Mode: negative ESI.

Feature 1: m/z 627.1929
627.195;97.71 (C28H35O16- precursor), 609.189;18.30, 563.181;10.60, 491.157;25.61 (C24H27O11- (C4H8O5 lost)), 337.093;50.49 (C16H17O8-),
277.072;15.70 (C14H13O6-), 225.077;70.02 (C11H13O5-), 210.053;13.60 (C10H10O5-•), 195.066;81.30 (C10H11O4-), 194.058;14.79 (C10H10O4-•),
181.051;11.20 (C9H9O4-), 180.043;61.28 (C9H8O4-•), 179.035;26.00 (C9H7O4-), 173.010;13.00 (C6H5O6-), 166.027;12.50 (C8H6O4-•),
165.019;100.00 (C8H5O4-), 153.019;16.70 (C7H5O4-), 137.024;17.30 (C7H5O3-), 111.009;18.60 (C5H3O3-), 87.009;29.39 (C3H3O3-),
71.014;18.51 (C3H3O2-), 59.014;15.70 (C2H3O2-)
ID: Ion formula C28H35O16-; adduct and structure open. CE 27.5.

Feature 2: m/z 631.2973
546.300;8.20, 545.297;69.92 (C27H45O11- (C3H2O3 lost)), 527.284;6.90, 487.219;6.00 (C23H35O11- (C7H12O3 lost)), 399.238;16.60,
187.041;18.40 (C11H7O3-), 179.056;7.80 (C6H11O6-), 161.061;10.10 (C10H9O2-), 161.045;11.60 (C6H9O5-), 143.035;6.70 (C6H7O4-),
125.024;10.10 (C6H5O3-), 113.024;23.80 (C5H5O3-), 101.024;32.91 (C4H5O3-), 99.009;7.50 (C4H3O3-), 89.024;20.70 (C3H5O3-),
87.008;6.50 (C3H3O3-), 85.030;24.10 (C4H5O2-), 83.014;11.50 (C4H3O2-), 73.029;15.50 (C3H5O2-), 71.014;47.19 (C3H3O2-),
61.988;95.80, 59.014;100.00 (C2H3O2-)
ID: Ion formula C30H47O14-; adduct and structure open. CE 27.5.

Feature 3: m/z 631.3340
530.305;11.60, 529.302;100.00 (C27H45O10- (C4H6O3 lost)), 383.245;12.20 (C21H35O6-), 195.067;4.60 (C10H11O4-), 180.042;2.50,
163.060;2.90, 161.045;13.10 (C6H9O5-), 157.005;2.60, 125.024;2.50, 113.025;14.70 (C5H5O3-),
109.029;3.60, 101.024;19.80 (C4H5O3-), 99.009;6.70 (C4H3O3-), 95.014;3.20, 89.025;7.60 (C3H5O3-),
87.009;2.40, 85.029;14.60 (C4H5O2-), 83.014;6.10 (C4H3O2-), 73.030;10.70 (C3H5O2-), 71.014;37.21 (C3H3O2-),
61.988;23.90, 59.014;66.11 (C2H3O2-)
ID: Ion formula C31H51O13-; adduct and structure open. CE 27.5.

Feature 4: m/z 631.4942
578.577;7.70, 516.843;8.00, 483.997;7.20, 415.226;8.30, 279.232;8.20,
278.220;10.10, 277.218;100.00 (C18H29O2-), 183.102;7.30, 152.995;9.40, 78.959;11.80,
70.030;33.11, 61.988;14.70
ID: Ion formula C39H67O6-; adduct and structure open. CE 27.5.

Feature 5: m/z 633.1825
633.183;4.20 (C30H33O15- precursor), 428.128;5.30, 427.124;46.19 (C19H23O11-), 223.061;2.30, 206.054;3.80,
205.051;83.98 (C11H9O4-), 187.040;17.40 (C11H7O3-), 162.064;3.90, 161.061;100.00 (C10H9O2-), 133.066;3.80,
119.035;2.00, 118.074;2.10, 117.071;58.69 (C9H9-), 115.055;5.90 (C9H7-), 113.024;6.20 (C5H5O3-),
101.024;5.20 (C4H5O3-), 91.055;15.20 (C7H7-), 89.024;2.90, 85.029;2.60, 73.030;1.80,
71.014;4.90 (C3H3O2-), 59.014;16.20 (C2H3O2-)
ID: Ion formula C30H33O15-; adduct and structure open. CE 27.5.

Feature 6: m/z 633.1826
633.182;14.70 (C30H33O15- precursor), 428.129;3.10, 427.125;44.70 (C19H23O11-), 223.061;3.10, 206.054;4.30,
205.051;100.00 (C11H9O4-), 187.040;17.80 (C11H7O3-), 163.040;2.70, 162.064;4.60, 161.061;99.80 (C10H9O2-),
133.066;7.00 (C9H9O-), 117.071;56.59 (C9H9-), 115.055;6.10 (C9H7-), 113.025;15.10 (C5H5O3-), 101.024;6.90 (C4H5O3-),
91.055;12.10 (C7H7-), 89.024;2.80, 85.030;7.70 (C4H5O2-), 73.029;2.50, 71.014;9.90 (C3H3O2-),
61.988;4.90, 59.014;17.10 (C2H3O2-)
ID: Ion formula C30H33O15-; adduct and structure open. CE 27.5.

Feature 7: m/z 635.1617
635.162;57.42 (C29H31O16- precursor), 471.092;1.40, 331.067;3.90, 285.039;14.29, 284.033;100.00 (C15H8O6-•),
283.023;1.80, 256.035;8.10, 255.030;73.78, 229.050;1.20, 228.038;2.60,
227.035;41.41 (C13H7O4-), 211.040;2.30, 183.045;1.50, 178.998;1.70, 168.006;2.50,
151.004;3.30, 135.009;1.10, 132.022;1.00, 125.025;2.00, 107.014;1.80,
61.988;10.50, 59.014;1.40
ID: Ion formula C29H31O16-; adduct and structure open. CE 27.5.

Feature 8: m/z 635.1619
635.161;100.00 (C29H31O16- precursor), 575.142;7.10 (C27H27O14- (C2H4O2 lost)), 515.120;9.40 (C25H23O12- (C4H8O4 lost)), 473.108;7.90, 455.097;7.40,
383.077;20.90, 365.067;11.00 (C20H13O7-), 353.067;39.21 (C19H13O7-), 335.056;6.00, 325.070;8.60,
323.055;5.20, 311.055;4.50, 307.058;4.20, 297.077;21.90 (C17H13O5-), 295.061;5.90 (C17H11O5-),
135.045;4.10 (C8H7O2-), 117.035;7.70 (C8H5O-), 116.929;20.20, 105.020;8.00 (C3H5O4-), 71.014;4.00 (C3H3O2-),
61.988;8.20, 59.014;6.70 (C2H3O2-)
ID: Ion formula C29H31O16-; adduct and structure open. CE 27.5.

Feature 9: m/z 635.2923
567.334;3.80, 187.040;5.80 (C11H7O3-), 163.040;1.50, 161.061;1.80, 115.055;2.60,
113.024;1.40, 101.024;1.90, 89.024;9.40 (C3H5O3-), 88.988;100.00 (C2HO4-), 71.014;2.00,
61.988;2.80, 60.993;15.30 (CHO3-), 59.014;4.00 (C2H3O2-)
ID: Formula only (level 4): ion C29H47O15-; adduct uncertain. CE 27.5.

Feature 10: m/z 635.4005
635.401;92.92 (C32H59O12- precursor), 490.346;11.10, 489.343;100.00 (C26H49O8- (C6H10O4 lost)), 471.333;3.70, 187.040;4.50 (C11H7O3-),
163.040;3.70, 161.045;5.10 (C6H9O5-), 113.025;17.00 (C5H5O3-), 111.009;6.50 (C5H3O3-), 101.024;35.11 (C4H5O3-),
99.009;7.70 (C4H3O3-), 95.014;3.40, 89.025;7.10 (C3H5O3-), 87.009;3.80, 85.030;28.71 (C4H5O2-),
83.014;11.00 (C4H3O2-), 73.029;18.99 (C3H5O2-), 72.993;4.10 (C2HO3-), 71.014;42.99 (C3H3O2-), 61.988;20.10,
59.014;39.21 (C2H3O2-), 55.019;4.10 (C3H3O-)
ID: Ion formula C32H59O12-; adduct and structure open. CE 27.5.

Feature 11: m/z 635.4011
635.401;76.71 (C32H59O12- precursor), 490.347;12.81, 489.343;100.00 (C26H49O8- (C6H10O4 lost)), 471.334;3.60, 161.045;4.80 (C6H9O5-),
113.024;13.10 (C5H5O3-), 111.009;4.90 (C5H3O3-), 103.040;3.10, 101.024;29.30 (C4H5O3-), 99.009;5.80 (C4H3O3-),
95.014;2.60, 89.024;4.50 (C3H5O3-), 87.009;3.50, 85.030;25.39 (C4H5O2-), 83.014;9.50 (C4H3O2-),
73.029;16.10 (C3H5O2-), 72.993;3.00, 71.014;34.01 (C3H3O2-), 61.988;13.79, 59.014;29.39 (C2H3O2-),
57.034;3.00, 55.019;3.40
ID: Ion formula C32H59O12-; adduct and structure open. CE 27.5.

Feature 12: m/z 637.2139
476.164;1.40, 475.161;13.40, 434.152;1.20, 433.150;9.50 (C22H25O9-), 272.101;7.20,
271.097;100.00 (C16H15O4-), 257.077;5.20, 256.074;79.10 (C15H12O4-•), 255.066;1.60, 242.054;2.20,
241.051;38.40 (C14H9O4-), 213.056;13.70 (C13H9O3-), 61.988;3.30, 59.014;1.60
ID: C30H37O15-; most likely C30H38O15 as [M-H]-. No structure assigned. CE 27.5.

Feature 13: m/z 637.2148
637.215;33.91 (C30H37O15- precursor), 595.203;8.70, 577.192;2.80, 519.318;5.40, 475.160;12.70,
272.101;7.20, 271.097;99.80 (C16H15O4-), 270.089;3.10, 257.077;6.20, 256.074;100.00 (C15H12O4-•),
255.066;9.40 (C15H11O4-), 241.051;51.32 (C14H9O4-), 213.056;23.60 (C13H9O3-), 119.035;16.00 (C4H7O4-), 113.024;10.90 (C5H5O3-),
101.024;20.50 (C4H5O3-), 89.024;24.30 (C3H5O3-), 85.029;5.50 (C4H5O2-), 72.993;3.70, 71.014;26.39 (C3H3O2-),
61.988;4.30, 59.014;42.60 (C2H3O2-)
ID: C30H37O15-; most likely C30H38O15 as [M-H]-. No structure assigned. CE 27.5.

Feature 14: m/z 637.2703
637.271;15.00 (C28H45O16- precursor), 535.240;9.40 (C24H39O13- (C4H6O3 lost)), 494.232;8.50, 493.229;100.00 (C22H37O12- (C6H8O4 lost)), 475.219;39.21 (C22H35O11- (C6H10O5 lost)),
475.122;5.50, 179.056;7.40 (C6H11O6-), 167.035;7.00 (C8H7O4-), 161.045;6.10 (C6H9O5-), 145.029;7.10 (C9H5O2-),
125.024;14.00 (C6H5O3-), 119.035;16.80 (C4H7O4-), 113.024;21.80 (C5H5O3-), 101.024;30.49 (C4H5O3-), 99.045;15.20 (C5H7O2-),
95.014;5.50 (C5H3O2-), 89.024;40.80 (C3H5O3-), 85.029;10.80 (C4H5O2-), 71.014;44.09 (C3H3O2-), 61.988;38.40,
59.014;61.52 (C2H3O2-), 57.034;37.89 (C3H5O-)
ID: Ion formula C28H45O16-; adduct and structure open. CE 27.5.

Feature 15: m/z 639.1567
639.157;46.41 (C28H31O17- precursor), 367.047;4.10 (C19H11O8-), 316.053;5.30, 315.051;100.00 (C16H11O7-), 314.044;23.71 (C16H10O7-•),
300.027;29.10 (C15H8O7-•), 299.019;20.50, 286.045;6.10, 285.040;56.10 (C15H9O6-), 272.031;3.70,
271.025;37.11, 270.018;4.40, 257.046;7.40 (C14H9O5-), 255.030;14.90, 243.030;26.29 (C13H7O5-),
242.022;4.30, 229.051;3.60, 227.034;5.40, 199.041;3.30, 151.004;6.10,
61.988;11.80, 59.014;3.00
ID: Ion formula C28H31O17-; adduct and structure open. Class: Flavonoids. CE 27.5.

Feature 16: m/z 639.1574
639.156;100.00 (C28H31O17- precursor), 459.115;8.00 (C19H23O13- (C9H8O4 lost)), 269.067;2.20, 179.035;7.10 (C9H7O4-), 169.013;6.30,
168.006;93.90 (C7H4O5-•), 151.002;2.60, 149.996;55.18, 137.024;3.30, 125.025;25.49 (C6H5O3-),
124.017;38.79 (C6H4O3-•), 123.009;18.51, 121.029;2.30, 113.025;2.20, 107.050;3.20,
101.024;2.80, 95.014;2.90, 89.025;2.30, 85.030;2.20, 69.035;1.90,
61.988;20.70, 59.014;8.70 (C2H3O2-)
ID: Ion formula C28H31O17-; adduct and structure open. CE 27.5.

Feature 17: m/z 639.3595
415.146;30.81 (C15H27O13-), 398.139;5.80, 397.135;81.40 (C15H25O12-), 305.088;4.10, 242.221;6.40,
241.217;100.00 (C15H29O2-), 235.082;15.30 (C9H15O7-), 179.056;6.50 (C6H11O6-), 161.046;7.80 (C6H9O5-), 143.035;6.20 (C6H7O4-),
125.025;12.10 (C6H5O3-), 119.035;11.10 (C4H7O4-), 113.025;15.20 (C5H5O3-), 101.024;31.20 (C4H5O3-), 97.030;7.40 (C5H5O2-),
89.024;35.40 (C3H5O3-), 87.009;8.90 (C3H3O3-), 85.030;7.50 (C4H5O2-), 83.014;4.50 (C4H3O2-), 73.029;5.80 (C3H5O2-),
71.014;35.79 (C3H3O2-), 59.014;36.89 (C2H3O2-)
ID: Ion formula C30H55O14-; adduct and structure open. CE 27.5.

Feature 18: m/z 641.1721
641.175;8.30 (C28H33O17- precursor), 521.130;16.30 (C24H25O13- (C4H8O4 lost)), 461.110;10.80 (C22H21O11- (C6H12O6 lost)), 431.098;36.11, 401.088;45.70 (C20H17O9-),
329.087;22.80, 311.077;7.70 (C14H15O8-), 269.067;37.11 (C12H13O7-), 239.056;86.18 (C11H11O6-), 209.046;100.00 (C10H9O5-),
197.046;18.10 (C9H9O5-), 179.035;14.40 (C9H7O4-), 167.035;63.72 (C8H7O4-), 151.040;7.70 (C8H7O3-), 137.024;13.70 (C7H5O3-),
125.024;42.31 (C6H5O3-), 123.045;35.69 (C7H7O2-), 99.045;8.60 (C5H7O2-), 97.030;12.10 (C5H5O2-), 95.050;8.70 (C6H7O-),
83.014;14.40 (C4H3O2-), 81.034;15.41 (C5H5O-)
ID: C28H33O17-; most likely C28H34O17 as [M-H]-. No structure assigned. CE 27.5.

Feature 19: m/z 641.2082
434.155;5.10, 433.150;62.60 (C22H25O9-), 272.101;6.40, 271.098;100.00 (C16H15O4-), 257.078;4.40,
256.074;82.42 (C15H12O4-•), 241.051;34.69 (C14H9O4-), 223.061;3.40, 213.056;7.70 (C13H9O3-), 163.040;4.20 (C9H7O3-),
151.004;2.60, 133.066;15.10 (C9H9O-), 125.025;3.90, 113.025;3.40, 101.024;4.50 (C4H5O3-),
89.024;4.10 (C3H5O3-), 88.988;23.21 (C2HO4-), 83.014;3.80, 73.029;2.60, 71.014;6.30 (C3H3O2-),
61.988;58.40, 59.014;8.90 (C2H3O2-)
ID: Ion formula C29H37O16-; adduct and structure open. CE 27.5.

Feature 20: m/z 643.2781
612.253;15.20, 611.251;92.29, 580.174;39.11, 567.261;29.81 (C33H35N4O5- (C2H4O3 lost)), 520.207;16.10,
489.191;17.50 (C27H27N3O6-•), 488.182;14.00, 444.192;11.70 (C23H28N2O7-•), 279.114;29.71, 237.103;10.50 (C15H13N2O-),
175.025;54.98 (C6H7O6-), 168.038;9.90, 167.035;27.59 (C8H7O4-), 152.072;66.70 (C8H10NO2-), 123.045;11.30 (C7H7O2-),
122.061;64.89 (C7H8NO-), 120.082;17.80 (C8H10N-), 115.004;23.50 (C4H3O4-), 87.009;16.60 (C3H3O3-), 71.014;13.90 (C3H3O2-),
61.988;100.00, 59.014;15.50 (C2H3O2-)
ID: Ion formula C35H39N4O8-; adduct and structure open. Class: Tetrapyrroles and derivatives. CE 27.5.

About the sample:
Source given for the study: Arundina graminifolia
Mass spectrometer: Q Exactive
Dataset: Reference metabolome of Arundina graminifolia, several tissues, redundant spectra removed
